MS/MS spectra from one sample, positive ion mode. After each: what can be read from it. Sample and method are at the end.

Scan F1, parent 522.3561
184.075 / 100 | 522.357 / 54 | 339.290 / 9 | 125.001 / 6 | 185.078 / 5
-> Ion formula C26H53NO7P+; adduct and structure open. Likely class: Glycerophospholipids. Estimated probability 1.00. Observed at 4.2 min.
Peaks: 522.357 precursor; 339.290 C21H39O3+; 184.075 C5H15NO4P+; 125.001 C2H6O4P+

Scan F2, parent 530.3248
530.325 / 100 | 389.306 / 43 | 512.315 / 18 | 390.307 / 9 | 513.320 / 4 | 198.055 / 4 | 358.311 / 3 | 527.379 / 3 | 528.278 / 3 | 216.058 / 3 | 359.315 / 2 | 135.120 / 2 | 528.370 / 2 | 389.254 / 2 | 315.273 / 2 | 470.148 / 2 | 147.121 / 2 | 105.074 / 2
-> LPE 22:4, C27H48NO7P, [M+H]+; lysophosphatidylethanolamine by its class-specific fragments. The chain is known only by its carbons and double bonds. Observed at 4.4 min.
Peaks: 530.325 precursor; 512.315 C27H47NO6P+ (H2O lost); 389.306 C25H41O3+; 359.315 C21H43O4+; 358.311 C24H40NO+; 315.273 C22H35O+

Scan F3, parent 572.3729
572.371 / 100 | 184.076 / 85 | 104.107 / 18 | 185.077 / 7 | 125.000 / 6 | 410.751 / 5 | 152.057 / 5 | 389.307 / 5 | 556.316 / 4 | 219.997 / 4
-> lysophosphatidylcholine; LPC 22:4; C30H54NO7P; [M+H]+. The chain is known only by its carbons and double bonds. Observed at 4.5 min.
Peaks: 572.371 precursor; 389.307 C25H41O3+; 125.000 C2H6O4P+; 104.107 C5H14NO+

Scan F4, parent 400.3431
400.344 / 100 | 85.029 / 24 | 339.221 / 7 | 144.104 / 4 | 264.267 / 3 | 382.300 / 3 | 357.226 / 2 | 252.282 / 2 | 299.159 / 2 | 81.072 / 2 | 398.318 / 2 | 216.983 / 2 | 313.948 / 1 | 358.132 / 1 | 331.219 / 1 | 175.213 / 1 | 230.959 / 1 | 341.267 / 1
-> CAR 16:0, C23H45NO4, [M+H]+; acylcarnitine by its class-specific fragments. The spectrum gives chain length, not branching or attachment site. Observed at 4.5 min.
Peaks: 400.344 precursor; 341.267 C20H37O4+ (C3H9N lost); 144.104 C7H14NO2+; 85.029 C4H5O2+; 81.072 C6H9+

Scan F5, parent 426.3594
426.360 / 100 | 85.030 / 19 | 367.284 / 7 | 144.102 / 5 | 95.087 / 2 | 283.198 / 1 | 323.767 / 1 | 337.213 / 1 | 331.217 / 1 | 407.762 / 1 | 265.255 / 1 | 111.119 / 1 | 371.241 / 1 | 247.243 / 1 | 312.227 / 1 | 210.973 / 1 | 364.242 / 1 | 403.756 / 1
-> CAR 18:1, C25H47NO4, [M+H]+; acylcarnitine by its class-specific fragments. The chain is known only by its carbons and double bonds. Observed at 4.8 min.
Peaks: 426.360 precursor; 367.284 C22H39O4+ (C3H9N lost); 265.255 C18H33O+; 247.243 C18H31+; 144.102 C7H14NO2+; 111.119 C8H15+; 95.087 C7H11+; 85.030 C4H5O2+

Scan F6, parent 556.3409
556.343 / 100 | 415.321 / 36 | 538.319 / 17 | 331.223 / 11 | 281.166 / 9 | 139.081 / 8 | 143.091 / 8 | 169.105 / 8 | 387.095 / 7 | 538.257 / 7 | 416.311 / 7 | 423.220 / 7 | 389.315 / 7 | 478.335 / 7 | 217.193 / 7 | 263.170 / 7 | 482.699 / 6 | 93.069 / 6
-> [M+H]+ of LPE 24:5, C29H50NO7P (rule-based lipid annotation). Double-bond position and branching are not determined. Observed at 4.8 min.
Peaks: 556.343 precursor; 415.321 C27H43O3+; 93.069 C7H9+

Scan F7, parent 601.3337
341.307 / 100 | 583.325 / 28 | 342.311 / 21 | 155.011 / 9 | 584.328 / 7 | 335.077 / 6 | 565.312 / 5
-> [M+H]+ of LPI 18:0, C27H53O12P. Estimated probability 0.94. Observed at 4.8 min.
Peaks: 583.325 C27H52O11P+ (H2O lost); 565.312 C27H50O10P+ (2 H2O lost); 341.307 C21H41O3+; 335.077 C9H20O11P+; 155.011 C3H8O5P+

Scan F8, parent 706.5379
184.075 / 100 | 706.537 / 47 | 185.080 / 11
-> Fragments are those of a phosphatidylcholine. Mass fits PC 30:0, C38H76NO8P, as [M+H]+. Observed at 4.8 min.

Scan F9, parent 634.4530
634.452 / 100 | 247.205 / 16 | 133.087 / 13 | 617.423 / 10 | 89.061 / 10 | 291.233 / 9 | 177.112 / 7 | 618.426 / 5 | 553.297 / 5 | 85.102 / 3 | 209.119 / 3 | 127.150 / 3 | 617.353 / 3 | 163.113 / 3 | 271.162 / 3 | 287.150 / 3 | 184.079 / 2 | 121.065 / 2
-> Ion formula C33H64NO10+; adduct and structure open. Estimated probability 1.00. Observed at 5.0 min.
Peaks: 634.452 precursor; 618.426 C32H60NO10+ (CH4 lost); 291.233 C19H31O2+; 287.150 C14H23O6+; 247.205 C17H27O+; 209.119 C12H17O3+; 184.079 C12H10NO+; 177.112 C8H17O4+; 163.113 C11H15O+; 133.087 C6H13O3+; 127.150 C9H19+; 121.065 C8H9O+; 89.061 C4H9O2+; 85.102 C6H13+

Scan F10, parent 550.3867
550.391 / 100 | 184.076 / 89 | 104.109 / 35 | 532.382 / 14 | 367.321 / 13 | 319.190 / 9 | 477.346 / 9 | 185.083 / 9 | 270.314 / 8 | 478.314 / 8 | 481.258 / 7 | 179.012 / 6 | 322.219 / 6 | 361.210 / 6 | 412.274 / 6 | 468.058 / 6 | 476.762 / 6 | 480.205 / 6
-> LPC 20:1, C28H56NO7P, [M+H]+; lysophosphatidylcholine by its class-specific fragments. Observed at 5.3 min.
Peaks: 550.391 precursor; 532.382 C28H55NO6P+ (H2O lost); 367.321 C23H43O3+; 322.219 C15H33NO4P+; 185.083 C9H13O4+; 104.109 C5H14NO+

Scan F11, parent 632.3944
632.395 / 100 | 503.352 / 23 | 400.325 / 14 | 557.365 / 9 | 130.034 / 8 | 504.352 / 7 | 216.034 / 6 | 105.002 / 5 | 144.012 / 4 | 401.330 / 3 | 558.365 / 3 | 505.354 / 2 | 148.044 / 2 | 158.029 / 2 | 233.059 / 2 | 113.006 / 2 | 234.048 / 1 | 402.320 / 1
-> Ion C31H58N3O8S+, likely [M+H]+ of C31H57N3O8S; structure open. Likely class: Carboxylic acids and derivatives. Estimated probability 0.92. Observed at 5.9 min.
Peaks: 632.395 precursor; 557.365 C29H53N2O6S+ (C2H5NO2 lost); 216.034 C8H10NO4S+; 148.044 C5H10NO2S+; 144.012 C5H6NO2S+; 130.034 C5H8NOS+; 113.006 C5H5OS+; 105.002 C3H5O2S+
Ranked candidates for C31H57N3O8S [M+H]+: CCCCCCCCCCCCCCCCCCOC(=O)CCSCC(NC(=O)CCC(N)C(=O)O)C(=O)NCC(=O)O (in silico): 0.22; other: 0.78

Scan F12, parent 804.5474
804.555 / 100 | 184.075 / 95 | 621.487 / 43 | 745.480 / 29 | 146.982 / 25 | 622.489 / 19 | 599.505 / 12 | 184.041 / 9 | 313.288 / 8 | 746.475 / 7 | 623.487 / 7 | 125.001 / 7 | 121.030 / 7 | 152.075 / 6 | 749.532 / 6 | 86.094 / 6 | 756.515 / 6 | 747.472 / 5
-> Ion formula C44H80NNaO8P+; adduct and structure open. Likely class: Glycerophospholipids. Estimated probability 0.98. Observed at 5.9 min.
Peaks: 804.555 precursor; 746.475 C40H70NNaO8P+ (C4H10 lost); 745.480 C41H71NaO8P+ (C3H9N lost); 184.041 C11H6NO2+; 146.982 C2H5NaO4P+; 121.030 C7H5O2+

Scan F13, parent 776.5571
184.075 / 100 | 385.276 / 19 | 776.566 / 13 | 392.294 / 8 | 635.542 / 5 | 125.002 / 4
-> Ion formula C45H79NO7P+; adduct and structure open. Likely class: Glycerophospholipids. Estimated probability 0.98. Observed at 5.9 min.
Peaks: 776.566 precursor; 125.002 C2H6O4P+

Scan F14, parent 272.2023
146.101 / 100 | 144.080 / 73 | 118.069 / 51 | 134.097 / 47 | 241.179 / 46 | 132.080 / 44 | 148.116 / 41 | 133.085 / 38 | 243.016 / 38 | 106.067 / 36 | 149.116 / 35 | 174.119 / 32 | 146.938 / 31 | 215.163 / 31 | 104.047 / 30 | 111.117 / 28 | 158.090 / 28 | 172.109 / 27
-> No confident match or formula. Observed at 6.2 min.

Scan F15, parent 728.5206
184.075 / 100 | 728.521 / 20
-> [M+H]+ of PC 32:3, C40H74NO8P. Estimated probability 0.97. Observed at 6.4 min.

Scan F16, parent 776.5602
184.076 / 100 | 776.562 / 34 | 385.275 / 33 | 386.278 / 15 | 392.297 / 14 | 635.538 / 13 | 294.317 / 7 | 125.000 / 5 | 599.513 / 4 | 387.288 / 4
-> Ion formula C45H79NO7P+; adduct and structure open. Likely class: Glycerophospholipids. Estimated probability 1.00. Observed at 6.5 min.
Peaks: 776.562 precursor; 599.513 C39H67O4+; 294.317 C20H40N+; 125.000 C2H6O4P+

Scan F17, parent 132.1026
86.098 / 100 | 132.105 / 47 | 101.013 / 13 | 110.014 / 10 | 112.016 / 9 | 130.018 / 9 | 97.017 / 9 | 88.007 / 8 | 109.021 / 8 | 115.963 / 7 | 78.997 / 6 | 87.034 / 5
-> Ion C6H14NO2+, likely [M+H]+ of C6H13NO2; structure open. Likely class: Carboxylic acids and derivatives. Estimated probability 0.98. Observed at 6.5 min.
Peaks: 86.098 C5H12N+ (CH2O2 lost)
Ranked candidates for C6H13NO2 [M+H]+: Isoleucine, CCC(C)C(N)C(=O)O: 0.15; Leucine, CC(C)CC(N)C(=O)O: 0.05; other: 0.80

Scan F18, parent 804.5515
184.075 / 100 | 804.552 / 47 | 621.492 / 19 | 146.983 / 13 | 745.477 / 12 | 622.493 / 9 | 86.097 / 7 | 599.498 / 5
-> Ion formula C44H80NNaO8P+; adduct and structure open. Estimated probability 0.98. Observed at 6.5 min.
Peaks: 745.477 C41H71NaO8P+ (C3H9N lost); 146.983 C2H5NaO4P+; 86.097 C5H12N+

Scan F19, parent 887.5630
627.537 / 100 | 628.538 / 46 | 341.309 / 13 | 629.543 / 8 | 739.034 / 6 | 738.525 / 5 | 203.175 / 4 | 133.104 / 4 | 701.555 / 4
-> Ion C47H84O13P+, likely [M+H]+ of C47H83O13P; structure open. Estimated probability 0.94. Observed at 6.6 min.
Peaks: 341.309 C21H41O3+; 133.104 C10H13+

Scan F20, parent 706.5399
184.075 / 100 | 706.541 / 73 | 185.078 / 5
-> Ion C38H77NO8P+, likely [M+H]+ of C38H76NO8P; structure open. Likely class: Glycerophospholipids. Estimated probability 0.97. Observed at 6.8 min.

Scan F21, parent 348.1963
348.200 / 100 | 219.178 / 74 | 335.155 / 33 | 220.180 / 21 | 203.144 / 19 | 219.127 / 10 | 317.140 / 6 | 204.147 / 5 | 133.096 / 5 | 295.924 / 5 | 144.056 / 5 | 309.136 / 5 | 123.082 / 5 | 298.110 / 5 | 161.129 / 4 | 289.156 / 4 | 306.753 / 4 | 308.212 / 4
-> No confident match or formula. Observed at 7.0 min.

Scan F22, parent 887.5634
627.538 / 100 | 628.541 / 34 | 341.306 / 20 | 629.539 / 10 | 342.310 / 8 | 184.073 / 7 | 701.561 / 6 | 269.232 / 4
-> Ion C47H84O13P+, likely [M+H]+ of C47H83O13P; structure open. Estimated probability 0.95. Observed at 7.1 min.
Peaks: 341.306 C21H41O3+

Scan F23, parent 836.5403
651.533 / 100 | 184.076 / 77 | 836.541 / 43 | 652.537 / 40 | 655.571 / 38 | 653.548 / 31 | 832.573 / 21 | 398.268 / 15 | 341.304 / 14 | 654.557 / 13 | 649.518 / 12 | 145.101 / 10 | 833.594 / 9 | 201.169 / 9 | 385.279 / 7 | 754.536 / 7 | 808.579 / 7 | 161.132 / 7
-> Lipid: PS 40:6 (C46H78NO10P, [M+H]+). Observed at 7.2 min.
Peaks: 836.541 precursor; 655.571 C43H75O4+; 385.279 C25H37O3+; 341.304 C21H41O3+; 145.101 C11H13+

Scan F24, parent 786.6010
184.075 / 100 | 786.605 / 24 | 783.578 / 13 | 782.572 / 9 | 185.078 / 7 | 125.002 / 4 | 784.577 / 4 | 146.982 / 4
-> Ion formula C44H85NO8P+; adduct and structure open. Likely class: Glycerophospholipids. Estimated probability 1.00. Observed at 7.9 min.
Peaks: 786.605 precursor; 125.002 C2H6O4P+

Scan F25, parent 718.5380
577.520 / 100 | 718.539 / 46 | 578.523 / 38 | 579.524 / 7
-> PE 34:1, C39H76NO8P, [M+H]+; phosphatidylethanolamine by its class-specific fragments. Sum composition; the individual chains are not resolved. Observed at 8.1 min.
Peaks: 718.539 precursor; 577.520 C37H69O4+

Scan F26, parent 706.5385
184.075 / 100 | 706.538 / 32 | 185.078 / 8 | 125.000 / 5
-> Fragments are those of a phosphatidylcholine. Mass fits PC 30:0, C38H76NO8P, as [M+H]+. Observed at 8.4 min.
Peaks: 706.538 precursor; 125.000 C2H6O4P+

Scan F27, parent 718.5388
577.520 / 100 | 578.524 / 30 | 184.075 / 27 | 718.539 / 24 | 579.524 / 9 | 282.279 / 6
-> Ion formula C39H77NO8P+; adduct and structure open. Likely class: Glycerophospholipids. Estimated probability 1.00. Observed at 8.7 min.
Peaks: 718.539 precursor; 577.520 C37H69O4+; 282.279 C18H36NO+

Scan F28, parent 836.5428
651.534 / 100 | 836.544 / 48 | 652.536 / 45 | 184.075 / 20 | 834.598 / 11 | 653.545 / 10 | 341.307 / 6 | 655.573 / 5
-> Lipid: PS 40:6 (C46H78NO10P, [M+H]+). Observed at 8.7 min.
Peaks: 836.544 precursor; 655.573 C43H75O4+; 341.307 C21H41O3+

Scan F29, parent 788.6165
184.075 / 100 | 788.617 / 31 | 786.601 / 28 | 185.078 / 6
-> Level 3: PC 36:1 | C44H86NO8P | [M+H]+. Observed at 8.7 min.

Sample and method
Species: Mus musculus
MS platform: Bruker impact HD (Q-TOF)
Time: embryonic day 17.5
Material: fetal brain
Project: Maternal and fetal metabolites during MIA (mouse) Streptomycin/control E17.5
